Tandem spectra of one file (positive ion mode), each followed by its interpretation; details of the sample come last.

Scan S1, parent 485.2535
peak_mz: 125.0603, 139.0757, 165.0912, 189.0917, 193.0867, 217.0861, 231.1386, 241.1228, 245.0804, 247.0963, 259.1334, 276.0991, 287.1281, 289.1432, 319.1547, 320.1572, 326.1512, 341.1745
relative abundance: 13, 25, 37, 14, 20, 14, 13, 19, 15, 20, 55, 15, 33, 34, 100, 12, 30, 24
ann: C7H9O2+, C8H11O2+, C10H13O2+, C12H13O2+, C11H13O3+, C13H13O3+, C15H19O2+, C16H17O2+, C14H13O4+, C14H15O4+, C16H19O3+, C15H16O5+•, C17H19O4+ loss of C11H18O3, C17H21O4+ loss of C11H16O3, C18H23O5+ loss of C10H14O2, -, C20H22O4+•, C21H25O4+ loss of C7H12O3
Interpretation: Tentative composition C28H37O7+. Estimated probability 0.75. It comes off at 342 s.

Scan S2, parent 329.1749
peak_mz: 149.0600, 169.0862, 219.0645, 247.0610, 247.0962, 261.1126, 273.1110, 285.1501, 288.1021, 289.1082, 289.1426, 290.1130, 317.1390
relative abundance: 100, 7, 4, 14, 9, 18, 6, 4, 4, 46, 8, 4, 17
ann: C9H9O2+ loss of C11H16O2, C9H13O3+ loss of C11H12O, -, -, C14H15O4+ loss of C6H10, C15H17O4+ loss of C5H8, -, C18H21O3+ loss of C2H4O, -, -, -, -, -
Interpretation: The ion is C20H25O4+. Estimated probability 0.99. It comes off at 346 s.

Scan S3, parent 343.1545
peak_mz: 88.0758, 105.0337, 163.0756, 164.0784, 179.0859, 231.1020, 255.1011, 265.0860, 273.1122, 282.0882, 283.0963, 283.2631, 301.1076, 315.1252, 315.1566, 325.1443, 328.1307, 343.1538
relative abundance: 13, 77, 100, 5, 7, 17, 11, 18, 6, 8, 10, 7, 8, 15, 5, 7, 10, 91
ann: -, C7H5O+, C10H11O2+ loss of C10H12O3, -, C14H11+ loss of C6H12O5, C14H15O3+ loss of C6H8O2, -, C17H13O3+ loss of C3H10O2, C16H17O4+ loss of C4H6O, -, C17H15O4+ loss of C3H8O, -, C17H17O5+ loss of C3H6, -, -, C20H21O4+ loss of H2O, -, C20H23O5+ (precursor)
Interpretation: The ion is C20H23O5+. Likely class: Benzene and substituted derivatives. Estimated probability 0.99. It comes off at 346 s.

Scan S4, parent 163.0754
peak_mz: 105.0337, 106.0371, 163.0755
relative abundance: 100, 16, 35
ann: C7H5O+ loss of C3H6O, -, C10H11O2+ (precursor)
Interpretation: The ion is C10H11O2+. May be an in-source fragment. Estimated probability 1.00. It comes off at 358 s.

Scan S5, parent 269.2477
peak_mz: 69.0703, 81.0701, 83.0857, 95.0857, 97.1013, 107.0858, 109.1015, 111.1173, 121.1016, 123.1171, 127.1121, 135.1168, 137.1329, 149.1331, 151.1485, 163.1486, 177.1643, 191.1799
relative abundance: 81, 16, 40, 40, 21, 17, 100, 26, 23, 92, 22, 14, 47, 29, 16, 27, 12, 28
ann: C5H9+, C6H9+ loss of C11H24O2, C6H11+ loss of C11H22O2, C7H11+ loss of C10H22O2, C7H13+ loss of C10H20O2, C8H11+ loss of C9H22O2, C8H13+ loss of C9H20O2, C8H15+ loss of C9H18O2, C9H13+ loss of C8H20O2, C9H15+ loss of C8H18O2, C8H15O+ loss of C9H18O, C10H15+ loss of C7H18O2, C10H17+ loss of C7H16O2, -, C11H19+ loss of C6H14O2, -, -, C14H23+ loss of C3H10O2
Interpretation: Likely formula C17H32O2 ([M+H]+, ion C17H33O2+). Estimated probability 0.86. It comes off at 362 s.
Ranked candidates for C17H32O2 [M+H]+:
- 0.16 CC(O)CC1C(C)(O)CCC2C(C)(C)CCCC21C
- 0.84 other

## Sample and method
Organism or sample type: Homo sapiens
Instrument: Q Exactive
This injection: treatment: peroxymonosulfate bleaching; method: C18 LC-MS/MS positive mode DDA, Q Exactive; material: tooth crown (enamel and dentin)
Title: phase 3 300 human teeth samples
MassIVE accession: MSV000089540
